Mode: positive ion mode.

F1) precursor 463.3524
ms2 = [(74.060, 3, "C3H8NO+"), (112.076, 18, "C6H10NO+"), (124.112, 8, "C8H14N+"), (142.123, 3, "C8H16NO+"), (260.237, 3, "C18H30N+"), (316.263, 7, "C21H34NO+ loss of C6H13NO3"), (334.273, 13, "C21H36NO2+ loss of C6H11NO2"), (427.331, 4, "C27H43N2O2+ loss of 2 H2O"), (445.342, 12, "C27H45N2O3+ loss of H2O"), (463.352, 100, "C27H47N2O4+ precursor")]
Annotation: Ion C27H47N2O4+, likely [M+H]+ of C27H46N2O4; structure open. Likely class: Steroids and steroid derivatives. Retention time: 261 s.

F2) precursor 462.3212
ms2 = [(161.132, 7, "C12H17+"), (255.210, 7, "C19H27+"), (273.221, 100, "C19H29O+ loss of C8H15NO4"), (402.299, 90, "C25H40NO3+ loss of C2H4O2"), (432.318, 4), (462.325, 22, "C27H44NO5+ precursor")]
Annotation: Ion formula C27H44NO5+; adduct and structure open. Likely class: Steroids and steroid derivatives. Retention time: 657 s.

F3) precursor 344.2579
ms2 = [(253.194, 16, "C19H25+ loss of C3H9NO2"), (271.205, 56, "C19H27O+ loss of C3H7NO"), (344.257, 100, "C22H34NO2+ precursor")]
Annotation: Ion formula C22H34NO2+; adduct and structure open. Likely class: Steroids and steroid derivatives. Retention time: 610 s.

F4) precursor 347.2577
ms2 = [(161.132, 4, "C12H17+ loss of C10H18O3"), (255.210, 11, "C19H27+ loss of C3H8O3"), (273.221, 100, "C19H29O+ loss of C3H6O2"), (329.246, 8, "C22H33O2+ loss of H2O"), (347.257, 15, "C22H35O3+ precursor")]
Annotation: Ion formula C22H35O3+; adduct and structure open. Retention time: 571 s.

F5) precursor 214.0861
ms2 = [(149.940, 9), (154.065, 48, "C11H8N+ loss of C2H4O2"), (168.080, 100, "C12H10N+ loss of CH2O2"), (169.088, 4), (170.096, 10, "C12H12N+ loss of CO2"), (172.075, 8, "C11H10NO+ loss of C2H2O"), (196.075, 15, "C13H10NO+ loss of H2O"), (214.085, 74, "C13H12NO2+ precursor")]
Annotation: Ion formula C13H12NO2+; adduct and structure open. Retention time: 320 s.

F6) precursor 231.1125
ms2 = [(130.065, 17, "C9H8N+ indolylmethyl (quinolinium)"), (144.080, 6, "C10H10N+ loss of C3H5NO2"), (146.060, 4, "C9H8NO+ loss of C4H7NO"), (158.096, 100, "C11H12N+ loss of C2H3NO2"), (168.081, 8, "C12H10N+ loss of CH5NO2"), (188.070, 41, "C11H10NO2+ loss of C2H5N"), (214.086, 47, "C13H12NO2+ loss of NH3"), (231.112, 42, "C13H15N2O2+ precursor")]
Annotation: Putatively Tetrahydroharman-3-carboxylic acid (C13H14N2O2, [M+H]+): CC1NC(C(=O)O)Cc2c1[nH]c1ccccc21. Belongs to Harmala alkaloids. Retention time: 316 s.

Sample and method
Organism: Solanum pseudoquina
Acquired on: Q Exactive Plus
Preparation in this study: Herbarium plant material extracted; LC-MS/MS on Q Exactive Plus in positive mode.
Method: positive mode, Q Exactive Plus
Material: herbarium plant specimen
Title: RFA Herbarium Solanum samples 2018
Tags: Solanum, Herbarium
